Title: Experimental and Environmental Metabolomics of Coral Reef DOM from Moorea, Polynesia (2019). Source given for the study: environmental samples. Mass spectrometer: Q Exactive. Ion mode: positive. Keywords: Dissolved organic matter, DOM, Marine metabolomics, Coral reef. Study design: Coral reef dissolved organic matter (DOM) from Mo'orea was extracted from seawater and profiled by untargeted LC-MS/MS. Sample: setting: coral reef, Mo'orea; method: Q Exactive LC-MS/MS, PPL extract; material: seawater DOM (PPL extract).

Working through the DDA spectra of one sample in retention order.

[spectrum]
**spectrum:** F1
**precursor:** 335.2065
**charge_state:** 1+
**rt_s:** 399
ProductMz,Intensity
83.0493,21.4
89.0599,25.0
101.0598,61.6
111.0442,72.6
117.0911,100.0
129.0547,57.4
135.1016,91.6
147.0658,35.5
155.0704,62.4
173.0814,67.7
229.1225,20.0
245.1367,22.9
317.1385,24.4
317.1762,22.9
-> Likely formula C16H30O7 ([M+H]+, ion C16H31O7+).
Peak assignments: 83.0493: C5H7O+; 89.0599: C4H9O2+; 101.0598: C5H9O2+; 111.0442: C6H7O2+; 117.0911: C6H13O2+; 129.0547: C6H9O3+; 135.1016: C6H15O3+; 147.0658: C6H11O4+; 155.0704: C8H11O3+; 173.0814: C8H13O4+

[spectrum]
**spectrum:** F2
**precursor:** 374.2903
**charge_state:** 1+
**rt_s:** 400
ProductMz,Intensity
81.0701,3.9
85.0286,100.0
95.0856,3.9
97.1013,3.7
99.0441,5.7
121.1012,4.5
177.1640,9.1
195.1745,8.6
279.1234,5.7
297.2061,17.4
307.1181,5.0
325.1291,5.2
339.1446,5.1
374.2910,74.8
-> acylcarnitine; CAR 13:0;O; C20H39NO5; [M+H]+.
Peak assignments: 85.0286: C4H5O2+; 99.0441: C5H7O2+; 121.1012: C9H13+; 177.1640: C13H21+; 195.1745: C13H23O+; 297.2061: C17H29O4+ loss of C3H11NO; 374.2910: C20H40NO5+ precursor

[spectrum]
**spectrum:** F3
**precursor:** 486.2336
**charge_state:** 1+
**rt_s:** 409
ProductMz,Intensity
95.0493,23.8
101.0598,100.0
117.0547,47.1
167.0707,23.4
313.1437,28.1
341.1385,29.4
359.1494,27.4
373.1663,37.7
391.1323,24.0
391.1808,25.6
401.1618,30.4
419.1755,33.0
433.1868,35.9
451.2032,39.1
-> Ion formula C23H36NO10+; adduct and structure open.
Peak assignments: 95.0493: C6H7O+; 101.0598: C5H9O2+; 117.0547: C5H9O3+; 167.0707: C9H11O3+; 341.1385: C20H21O5+; 359.1494: C20H23O6+; 433.1868: C23H29O8+ loss of 2 H2O + NH3

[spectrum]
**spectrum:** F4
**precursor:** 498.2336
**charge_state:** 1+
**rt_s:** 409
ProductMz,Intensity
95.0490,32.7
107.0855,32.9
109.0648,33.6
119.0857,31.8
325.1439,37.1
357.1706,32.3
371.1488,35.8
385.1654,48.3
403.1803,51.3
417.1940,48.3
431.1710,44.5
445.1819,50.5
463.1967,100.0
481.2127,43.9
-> Ion formula C24H36NO10+; adduct and structure open.
Peak assignments: 95.0490: C6H7O+; 107.0855: C8H11+; 109.0648: C7H9O+; 119.0857: C9H11+; 357.1706: C21H25O5+; 371.1488: C21H23O6+; 385.1654: C22H25O6+; 431.1710: C23H27O8+ loss of CH9NO2; 463.1967: C24H31O9+ loss of H2O + NH3

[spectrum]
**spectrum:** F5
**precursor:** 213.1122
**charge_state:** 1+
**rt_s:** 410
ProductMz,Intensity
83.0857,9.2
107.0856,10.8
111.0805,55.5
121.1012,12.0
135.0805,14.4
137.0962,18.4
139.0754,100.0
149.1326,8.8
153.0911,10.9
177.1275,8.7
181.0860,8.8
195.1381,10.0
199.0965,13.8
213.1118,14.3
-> Ion formula C11H17O4+; adduct and structure open.
Peak assignments: 83.0857: C6H11+; 107.0856: C8H11+; 111.0805: C7H11O+; 121.1012: C9H13+ loss of C2H4O4; 135.0805: C9H11O+ loss of C2H6O3; 137.0962: C9H13O+ loss of C2H4O3; 139.0754: C8H11O2+ loss of C3H6O2; 153.0911: C9H13O2+ loss of C2H4O2; 181.0860: C10H13O3+ loss of CH4O; 199.0965: C10H15O4+ loss of CH2; 213.1118: C11H17O4+ precursor

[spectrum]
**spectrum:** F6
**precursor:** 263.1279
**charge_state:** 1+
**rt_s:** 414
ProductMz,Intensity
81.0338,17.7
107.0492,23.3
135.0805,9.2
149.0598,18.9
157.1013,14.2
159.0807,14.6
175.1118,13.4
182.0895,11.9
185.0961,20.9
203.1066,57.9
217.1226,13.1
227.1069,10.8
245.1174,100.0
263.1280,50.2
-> Ion formula C15H19O4+; adduct and structure open.
Peak assignments: 81.0338: C5H5O+; 107.0492: C7H7O+; 135.0805: C9H11O+; 149.0598: C9H9O2+; 157.1013: C12H13+; 159.0807: C11H11O+; 175.1118: C12H15O+ loss of C3H4O3; 185.0961: C13H13O+ loss of C2H6O3; 203.1066: C13H15O2+ loss of C2H4O2; 217.1226: C14H17O2+ loss of CH2O2; 227.1069: C15H15O2+ loss of 2 H2O; 245.1174: C15H17O3+ loss of H2O; 263.1280: C15H19O4+ precursor

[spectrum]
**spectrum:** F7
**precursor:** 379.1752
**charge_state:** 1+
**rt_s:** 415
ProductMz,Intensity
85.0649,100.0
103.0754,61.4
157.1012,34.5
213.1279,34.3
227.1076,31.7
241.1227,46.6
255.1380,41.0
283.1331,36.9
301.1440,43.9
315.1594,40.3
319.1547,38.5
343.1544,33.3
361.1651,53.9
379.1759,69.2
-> Ion formula C20H27O7+; adduct and structure open.
Peak assignments: 85.0649: C5H9O+; 103.0754: C5H11O2+; 157.1012: C12H13+; 213.1279: C15H17O+; 227.1076: C15H15O2+; 241.1227: C16H17O2+; 255.1380: C17H19O2+; 283.1331: C18H19O3+ loss of C2H8O4; 301.1440: C18H21O4+ loss of C2H6O3; 315.1594: C19H23O4+ loss of CH2O2 + H2O; 319.1547: C18H23O5+ loss of C2H4O2; 343.1544: C20H23O5+ loss of 2 H2O; 361.1651: C20H25O6+ loss of H2O; 379.1759: C20H27O7+ precursor

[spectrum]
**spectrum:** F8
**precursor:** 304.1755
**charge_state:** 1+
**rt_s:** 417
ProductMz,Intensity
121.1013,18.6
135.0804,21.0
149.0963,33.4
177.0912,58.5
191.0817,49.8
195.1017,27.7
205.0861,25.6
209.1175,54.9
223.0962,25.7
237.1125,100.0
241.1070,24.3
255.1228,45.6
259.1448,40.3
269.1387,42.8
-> Likely formula C14H22O6 ([M+NH4]+, ion C14H26NO6+).
Peak assignments: 121.1013: C9H13+; 135.0804: C9H11O+; 149.0963: C10H13O+; 177.0912: C11H13O2+; 195.1017: C11H15O3+; 205.0861: C12H13O3+ loss of C2H13NO3; 209.1175: C12H17O3+ loss of C2H9NO3; 223.0962: C12H15O4+ loss of C2H11NO2; 237.1125: C13H17O4+ loss of CH9NO2; 241.1070: C12H17O5+ loss of C2H9NO; 255.1228: C13H19O5+ loss of CH7NO; 269.1387: C14H21O5+ loss of H2O + NH3

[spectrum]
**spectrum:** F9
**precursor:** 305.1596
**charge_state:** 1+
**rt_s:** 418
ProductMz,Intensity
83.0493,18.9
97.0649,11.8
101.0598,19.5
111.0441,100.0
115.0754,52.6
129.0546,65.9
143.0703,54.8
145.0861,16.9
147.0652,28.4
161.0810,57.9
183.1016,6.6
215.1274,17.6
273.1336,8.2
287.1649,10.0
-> Likely formula C14H24O7 ([M+H]+, ion C14H25O7+).
Peak assignments: 83.0493: C5H7O+; 97.0649: C6H9O+; 101.0598: C5H9O2+; 111.0441: C6H7O2+; 115.0754: C6H11O2+; 129.0546: C6H9O3+; 143.0703: C7H11O3+; 145.0861: C7H13O3+; 147.0652: C6H11O4+; 161.0810: C7H13O4+; 183.1016: C10H15O3+; 215.1274: C11H19O4+ loss of C3H6O3; 273.1336: C13H21O6+ loss of CH4O

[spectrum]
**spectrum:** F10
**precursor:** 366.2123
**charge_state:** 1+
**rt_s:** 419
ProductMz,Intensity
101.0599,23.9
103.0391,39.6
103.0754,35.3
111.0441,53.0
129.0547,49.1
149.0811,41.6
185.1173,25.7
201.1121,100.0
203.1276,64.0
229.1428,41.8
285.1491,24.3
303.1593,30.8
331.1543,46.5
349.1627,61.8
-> Likely formula C16H28O8 ([M+NH4]+, ion C16H32NO8+).
Peak assignments: 101.0599: C5H9O2+; 103.0391: C4H7O3+; 103.0754: C5H11O2+; 111.0441: C6H7O2+; 129.0547: C6H9O3+; 149.0811: C6H13O4+; 185.1173: C10H17O3+; 201.1121: C10H17O4+; 203.1276: C10H19O4+; 229.1428: C12H21O4+

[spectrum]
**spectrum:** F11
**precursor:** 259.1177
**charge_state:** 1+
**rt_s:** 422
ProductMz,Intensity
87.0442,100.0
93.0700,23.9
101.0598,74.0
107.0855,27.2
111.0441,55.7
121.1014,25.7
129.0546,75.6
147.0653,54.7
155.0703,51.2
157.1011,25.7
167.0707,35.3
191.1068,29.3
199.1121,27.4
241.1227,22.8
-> Ion formula C12H19O6+; adduct and structure open.
Peak assignments: 87.0442: C4H7O2+; 93.0700: C7H9+; 101.0598: C5H9O2+; 107.0855: C8H11+; 111.0441: C6H7O2+; 121.1014: C9H13+; 129.0546: C6H9O3+; 147.0653: C6H11O4+; 155.0703: C8H11O3+; 167.0707: C9H11O3+ loss of C3H8O3

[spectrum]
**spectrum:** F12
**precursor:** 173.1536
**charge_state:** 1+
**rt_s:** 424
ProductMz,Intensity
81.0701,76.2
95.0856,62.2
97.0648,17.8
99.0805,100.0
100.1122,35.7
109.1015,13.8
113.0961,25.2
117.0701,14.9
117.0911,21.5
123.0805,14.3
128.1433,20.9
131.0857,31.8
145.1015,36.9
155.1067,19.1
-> Likely formula C10H20O2 ([M+H]+, ion C10H21O2+).
Peak assignments: 81.0701: C6H9+ loss of C4H12O2; 95.0856: C7H11+ loss of C3H10O2; 99.0805: C6H11O+ loss of C4H10O; 109.1015: C8H13+ loss of C2H8O2; 113.0961: C7H13O+ loss of C3H8O; 117.0911: C6H13O2+ loss of C4H8

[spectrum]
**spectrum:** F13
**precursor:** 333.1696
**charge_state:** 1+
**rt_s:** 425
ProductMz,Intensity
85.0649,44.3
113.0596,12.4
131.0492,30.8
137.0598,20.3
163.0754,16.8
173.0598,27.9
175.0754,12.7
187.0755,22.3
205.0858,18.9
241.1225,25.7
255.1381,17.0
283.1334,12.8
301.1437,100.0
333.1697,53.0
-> Ion formula C19H25O5+; adduct and structure open.
Peak assignments: 85.0649: C5H9O+; 113.0596: C6H9O2+; 131.0492: C9H7O+; 137.0598: C8H9O2+; 163.0754: C10H11O2+; 173.0598: C11H9O2+; 175.0754: C11H11O2+; 187.0755: C12H11O2+; 205.0858: C12H13O3+; 241.1225: C16H17O2+ loss of C3H8O3; 255.1381: C17H19O2+ loss of C2H6O3; 283.1334: C18H19O3+ loss of CH6O2; 301.1437: C18H21O4+ loss of CH4O; 333.1697: C19H25O5+ precursor

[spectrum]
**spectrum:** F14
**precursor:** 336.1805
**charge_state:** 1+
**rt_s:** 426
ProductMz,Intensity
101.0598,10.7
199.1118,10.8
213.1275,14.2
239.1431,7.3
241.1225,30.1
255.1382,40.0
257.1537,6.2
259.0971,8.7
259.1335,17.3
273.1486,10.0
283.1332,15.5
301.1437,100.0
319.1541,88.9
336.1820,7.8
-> Ion formula C18H26NO5+; adduct and structure open.
Peak assignments: 101.0598: C5H9O2+; 199.1118: C14H15O+; 213.1275: C15H17O+; 239.1431: C17H19O+ loss of CH7NO4; 241.1225: C16H17O2+ loss of C2H9NO3; 255.1382: C17H19O2+ loss of CH7NO3; 257.1537: C17H21O2+ loss of CH5NO3; 259.0971: C15H15O4+ loss of C3H11NO; 259.1335: C16H19O3+ loss of C2H7NO2; 273.1486: C17H21O3+ loss of CH5NO2; 283.1332: C18H19O3+ loss of 2 H2O + NH3; 301.1437: C18H21O4+ loss of H2O + NH3; 319.1541: C18H23O5+ loss of NH3; 336.1820: C18H26NO5+ precursor

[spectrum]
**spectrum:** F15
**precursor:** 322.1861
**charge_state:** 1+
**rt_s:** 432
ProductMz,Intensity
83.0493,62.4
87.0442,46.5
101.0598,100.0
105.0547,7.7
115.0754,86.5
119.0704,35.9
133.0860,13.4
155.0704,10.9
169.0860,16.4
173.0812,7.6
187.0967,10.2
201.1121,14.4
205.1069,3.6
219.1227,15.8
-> Likely formula C14H24O7 ([M+NH4]+, ion C14H28NO7+). Likely class: Carboxylic acids and derivatives.
Peak assignments: 83.0493: C5H7O+; 87.0442: C4H7O2+; 101.0598: C5H9O2+; 105.0547: C4H9O3+; 115.0754: C6H11O2+; 119.0704: C5H11O3+; 133.0860: C6H13O3+; 155.0704: C8H11O3+; 169.0860: C9H13O3+; 173.0812: C8H13O4+; 187.0967: C9H15O4+; 201.1121: C10H17O4+; 219.1227: C10H19O5+
Ranked candidates for C14H24O7 [M+NH4]+: COC(=O)CC(C)OC(=O)CC(C)OC(=O)CC(C)OC, p=0.14; CCC(CC(=O)OC(C)CC(=O)OC)OC(=O)CC(C)O (in silico), p=0.03; not listed, p=0.83

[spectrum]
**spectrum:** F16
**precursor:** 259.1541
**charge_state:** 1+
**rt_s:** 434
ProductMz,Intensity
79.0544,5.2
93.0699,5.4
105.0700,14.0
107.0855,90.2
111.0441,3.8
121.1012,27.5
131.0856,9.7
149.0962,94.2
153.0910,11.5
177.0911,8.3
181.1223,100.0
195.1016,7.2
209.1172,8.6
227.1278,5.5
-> Likely formula C13H22O5 ([M+H]+, ion C13H23O5+).
Peak assignments: 79.0544: C6H7+; 93.0699: C7H9+; 105.0700: C8H9+; 107.0855: C8H11+; 121.1012: C9H13+; 131.0856: C10H11+; 149.0962: C10H13O+; 153.0910: C9H13O2+; 177.0911: C11H13O2+ loss of C2H10O3; 181.1223: C11H17O2+ loss of C2H6O3; 195.1016: C11H15O3+ loss of C2H8O2; 209.1172: C12H17O3+ loss of CH6O2; 227.1278: C12H19O4+ loss of CH4O

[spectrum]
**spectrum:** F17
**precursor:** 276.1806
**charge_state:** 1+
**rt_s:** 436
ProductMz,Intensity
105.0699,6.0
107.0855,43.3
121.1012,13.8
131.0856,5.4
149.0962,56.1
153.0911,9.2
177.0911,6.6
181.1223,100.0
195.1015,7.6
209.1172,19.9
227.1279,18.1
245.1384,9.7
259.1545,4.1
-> Ion formula C13H26NO5+; adduct and structure open.
Peak assignments: 105.0699: C8H9+; 107.0855: C8H11+; 121.1012: C9H13+; 131.0856: C10H11+; 149.0962: C10H13O+; 177.0911: C11H13O2+ loss of C2H13NO3; 181.1223: C11H17O2+ loss of C2H9NO3; 195.1015: C11H15O3+ loss of C2H11NO2; 209.1172: C12H17O3+ loss of CH9NO2; 227.1279: C12H19O4+ loss of CH7NO; 245.1384: C12H21O5+ loss of CH5N; 259.1545: C13H23O5+ loss of NH3

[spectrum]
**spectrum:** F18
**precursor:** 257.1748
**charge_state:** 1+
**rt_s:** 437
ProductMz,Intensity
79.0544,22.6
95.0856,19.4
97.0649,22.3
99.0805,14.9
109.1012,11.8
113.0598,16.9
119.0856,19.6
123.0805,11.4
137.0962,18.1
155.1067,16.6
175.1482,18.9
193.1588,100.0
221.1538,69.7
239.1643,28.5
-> Ion formula C14H25O4+; adduct and structure open.
Peak assignments: 79.0544: C6H7+; 95.0856: C7H11+; 97.0649: C6H9O+; 99.0805: C6H11O+; 109.1012: C8H13+; 113.0598: C6H9O2+; 119.0856: C9H11+; 123.0805: C8H11O+; 137.0962: C9H13O+; 155.1067: C9H15O2+; 175.1482: C13H19+ loss of CH6O4; 193.1588: C13H21O+ loss of CH2O2 + H2O; 221.1538: C14H21O2+ loss of 2 H2O; 239.1643: C14H23O3+ loss of H2O

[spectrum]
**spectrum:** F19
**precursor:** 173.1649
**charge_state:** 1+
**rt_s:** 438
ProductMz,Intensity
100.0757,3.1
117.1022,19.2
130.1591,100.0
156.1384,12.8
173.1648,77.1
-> Likely formula C9H20N2O ([M+H]+, ion C9H21N2O+). Likely class: Organic carbonic acids and derivatives.
Peak assignments: 117.1022: C5H13N2O+ loss of C4H8; 130.1591: C8H20N+ loss of HNCO; 156.1384: C9H18NO+ loss of NH3; 173.1648: C9H21N2O+ precursor
Ranked candidates for C9H20N2O [M+H]+: 1,1-dibutylurea, CCCCN(CCCC)C(N)=O, p=0.46; not listed, p=0.54

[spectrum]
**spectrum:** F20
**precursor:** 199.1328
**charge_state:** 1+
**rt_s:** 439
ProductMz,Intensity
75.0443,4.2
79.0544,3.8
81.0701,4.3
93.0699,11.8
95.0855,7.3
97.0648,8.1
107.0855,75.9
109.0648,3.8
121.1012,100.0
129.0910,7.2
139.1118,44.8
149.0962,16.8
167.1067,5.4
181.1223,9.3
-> Likely formula C11H18O3 ([M+H]+, ion C11H19O3+).
Peak assignments: 75.0443: C3H7O2+; 81.0701: C6H9+; 93.0699: C7H9+; 95.0855: C7H11+; 97.0648: C6H9O+; 107.0855: C8H11+ loss of C3H8O3; 121.1012: C9H13+ loss of C2H6O3; 129.0910: C7H13O2+ loss of C4H6O; 139.1118: C9H15O+ loss of C2H4O2; 149.0962: C10H13O+ loss of CH6O2; 167.1067: C10H15O2+ loss of CH4O; 181.1223: C11H17O2+ loss of H2O

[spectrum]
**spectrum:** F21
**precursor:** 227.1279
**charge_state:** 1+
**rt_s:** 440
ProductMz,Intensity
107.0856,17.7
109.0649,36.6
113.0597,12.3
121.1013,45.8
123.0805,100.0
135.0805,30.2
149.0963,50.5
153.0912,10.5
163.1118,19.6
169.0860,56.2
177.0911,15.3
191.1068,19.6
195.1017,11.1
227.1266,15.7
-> Ion formula C12H19O4+; adduct and structure open.
Peak assignments: 107.0856: C8H11+; 109.0649: C7H9O+; 113.0597: C6H9O2+; 121.1013: C9H13+; 123.0805: C8H11O+; 135.0805: C9H11O+ loss of C3H8O3; 149.0963: C10H13O+ loss of C2H6O3; 153.0912: C9H13O2+ loss of C3H6O2; 163.1118: C11H15O+ loss of CH2O2 + H2O; 169.0860: C9H13O3+ loss of C3H6O; 177.0911: C11H13O2+ loss of CH6O2; 191.1068: C12H15O2+ loss of 2 H2O; 195.1017: C11H15O3+ loss of CH4O; 227.1266: C12H19O4+ precursor

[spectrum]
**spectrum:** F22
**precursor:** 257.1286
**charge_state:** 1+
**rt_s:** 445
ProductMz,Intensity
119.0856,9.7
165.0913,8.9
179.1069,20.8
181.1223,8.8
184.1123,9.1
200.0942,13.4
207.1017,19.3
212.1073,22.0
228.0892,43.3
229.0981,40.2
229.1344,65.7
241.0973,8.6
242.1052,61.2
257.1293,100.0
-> Ion formula C15H17N2O2+; adduct and structure open.
Peak assignments: 119.0856: C9H11+; 165.0913: C10H13O2+ loss of C5H4N2; 179.1069: C11H15O2+ loss of C4H2N2; 184.1123: C13H14N+ loss of C2H3NO2; 200.0942: C12H12N2O+•; 212.1073: C14H14NO+ loss of CH3NO; 228.0892: C13H12N2O2+•; 229.0981: C13H13N2O2+ loss of C2H4; 229.1344: C14H17N2O+ loss of CO; 241.0973: C14H13N2O2+ loss of CH4; 242.1052: C14H14N2O2+•; 257.1293: C15H17N2O2+ precursor

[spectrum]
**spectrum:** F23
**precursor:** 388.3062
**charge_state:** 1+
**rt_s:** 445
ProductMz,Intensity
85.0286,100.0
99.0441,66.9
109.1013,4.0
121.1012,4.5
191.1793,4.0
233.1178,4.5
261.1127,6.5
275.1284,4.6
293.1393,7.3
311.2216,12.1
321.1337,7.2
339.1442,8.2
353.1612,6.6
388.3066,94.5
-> Lipid: CAR 14:0;O (C21H41NO5, [M+H]+). Only the carbons, unsaturation and extra oxygens of the chain are known.
Peak assignments: 85.0286: C4H5O2+; 99.0441: C5H7O2+; 109.1013: C8H13+; 121.1012: C9H13+; 311.2216: C18H31O4+ loss of C3H11NO; 388.3066: C21H42NO5+ precursor

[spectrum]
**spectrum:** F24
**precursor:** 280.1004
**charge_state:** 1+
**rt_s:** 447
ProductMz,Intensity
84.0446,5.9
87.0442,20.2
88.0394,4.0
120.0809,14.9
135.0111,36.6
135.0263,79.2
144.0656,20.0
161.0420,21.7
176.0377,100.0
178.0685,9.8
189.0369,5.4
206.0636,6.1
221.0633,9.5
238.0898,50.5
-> Likely formula C14H17NO3S ([M+H]+, ion C14H18NO3S+). Likely class: Carboxylic acids and derivatives.
Peak assignments: 84.0446: C4H6NO+; 87.0442: C4H7O2+; 88.0394: C3H6NO2+; 120.0809: C8H10N+; 135.0111: C4H7O3S+; 135.0263: C8H7S+; 144.0656: C6H10NO3+; 161.0420: C10H9S+; 176.0377: C6H10NO3S+; 178.0685: C10H12NS+; 189.0369: C11H9OS+ loss of C3H9NO2; 206.0636: C11H12NOS+ loss of C3H6O2; 221.0633: C12H13O2S+ loss of C2H5NO; 238.0898: C12H16NO2S+ loss of C2H2O

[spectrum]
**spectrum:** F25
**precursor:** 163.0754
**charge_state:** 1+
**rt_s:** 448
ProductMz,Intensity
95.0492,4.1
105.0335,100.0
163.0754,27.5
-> Ion formula C10H11O2+; adduct and structure open.
Peak assignments: 95.0492: C6H7O+ loss of C4H4O; 105.0335: C7H5O+ loss of C3H6O; 163.0754: C10H11O2+ precursor

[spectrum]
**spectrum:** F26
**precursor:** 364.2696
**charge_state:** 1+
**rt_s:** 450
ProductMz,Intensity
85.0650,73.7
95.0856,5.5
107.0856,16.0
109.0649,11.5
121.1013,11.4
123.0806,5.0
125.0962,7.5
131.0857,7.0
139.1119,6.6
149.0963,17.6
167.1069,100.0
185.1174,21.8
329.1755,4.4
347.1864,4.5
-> Likely formula C18H34O6 ([M+NH4]+, ion C18H38NO6+).
Peak assignments: 85.0650: C5H9O+; 95.0856: C7H11+; 107.0856: C8H11+; 109.0649: C7H9O+; 121.1013: C9H13+; 123.0806: C8H11O+; 125.0962: C8H13O+; 131.0857: C10H11+; 139.1119: C9H15O+; 149.0963: C10H13O+; 167.1069: C10H15O2+; 185.1174: C10H17O3+

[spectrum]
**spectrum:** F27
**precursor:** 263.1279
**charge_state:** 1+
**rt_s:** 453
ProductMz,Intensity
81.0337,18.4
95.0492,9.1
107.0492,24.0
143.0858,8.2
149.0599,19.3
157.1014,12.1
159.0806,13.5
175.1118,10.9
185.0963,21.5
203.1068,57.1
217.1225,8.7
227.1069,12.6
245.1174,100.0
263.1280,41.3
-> Ion formula C15H19O4+; adduct and structure open.
Peak assignments: 81.0337: C5H5O+; 95.0492: C6H7O+; 107.0492: C7H7O+; 143.0858: C11H11+; 149.0599: C9H9O2+; 157.1014: C12H13+; 159.0806: C11H11O+; 175.1118: C12H15O+ loss of C3H4O3; 185.0963: C13H13O+ loss of C2H6O3; 203.1068: C13H15O2+ loss of C2H4O2; 217.1225: C14H17O2+ loss of CH2O2; 227.1069: C15H15O2+ loss of 2 H2O; 245.1174: C15H17O3+ loss of H2O; 263.1280: C15H19O4+ precursor

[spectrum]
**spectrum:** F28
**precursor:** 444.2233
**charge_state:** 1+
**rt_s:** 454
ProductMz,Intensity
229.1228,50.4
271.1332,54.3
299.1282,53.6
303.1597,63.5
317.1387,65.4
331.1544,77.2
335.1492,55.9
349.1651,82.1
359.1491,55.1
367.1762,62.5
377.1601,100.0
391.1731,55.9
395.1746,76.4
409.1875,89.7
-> Likely formula C21H30O9 ([M+NH4]+, ion C21H34NO9+).
Peak assignments: 229.1228: C15H17O2+; 299.1282: C18H19O4+; 303.1597: C18H23O4+; 317.1387: C18H21O5+; 331.1544: C19H23O5+; 335.1492: C18H23O6+; 349.1651: C19H25O6+ loss of C2H9NO3; 359.1491: C20H23O6+ loss of CH11NO3; 367.1762: C19H27O7+ loss of C2H7NO2; 377.1601: C20H25O7+ loss of CH9NO2

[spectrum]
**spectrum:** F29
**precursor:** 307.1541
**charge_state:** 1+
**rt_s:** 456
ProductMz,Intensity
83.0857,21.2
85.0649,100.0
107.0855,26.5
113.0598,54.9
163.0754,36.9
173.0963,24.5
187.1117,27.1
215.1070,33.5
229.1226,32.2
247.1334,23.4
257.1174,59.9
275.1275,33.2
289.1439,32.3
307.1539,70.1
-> Ion formula C17H23O5+; adduct and structure open.
Peak assignments: 83.0857: C6H11+; 85.0649: C5H9O+; 107.0855: C8H11+; 113.0598: C6H9O2+; 163.0754: C10H11O2+; 173.0963: C12H13O+; 187.1117: C13H15O+; 215.1070: C14H15O2+ loss of C3H8O3; 229.1226: C15H17O2+ loss of C2H6O3; 247.1334: C15H19O3+ loss of C2H4O2; 257.1174: C16H17O3+ loss of CH6O2; 275.1275: C16H19O4+ loss of CH4O; 289.1439: C17H21O4+ loss of H2O; 307.1539: C17H23O5+ precursor

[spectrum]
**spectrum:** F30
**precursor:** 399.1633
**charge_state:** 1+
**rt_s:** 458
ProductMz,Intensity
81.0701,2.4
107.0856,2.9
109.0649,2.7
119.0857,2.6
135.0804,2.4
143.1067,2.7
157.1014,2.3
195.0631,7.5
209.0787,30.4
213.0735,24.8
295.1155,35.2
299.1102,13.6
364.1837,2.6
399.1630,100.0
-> Likely formula C17H28O9 ([M+Na]+, ion C17H28NaO9+). Likely class: Carboxylic acids and derivatives.
Peak assignments: 81.0701: C6H9+; 107.0856: C8H11+; 109.0649: C7H9O+; 119.0857: C9H11+; 135.0804: C9H11O+; 143.1067: C8H15O2+; 157.1014: C12H13+; 195.0631: C8H12NaO4+; 209.0787: C9H14NaO4+; 213.0735: C8H14NaO5+; 295.1155: C13H20NaO6+; 299.1102: C12H20NaO7+; 399.1630: C17H28NaO9+ precursor
Ranked candidates for C17H28O9 [M+Na]+: COC(=O)CC(C)OC(=O)CC(C)OC(=O)CC(C)OC(=O)CC(C)O (in silico), p=0.15; not listed, p=0.85
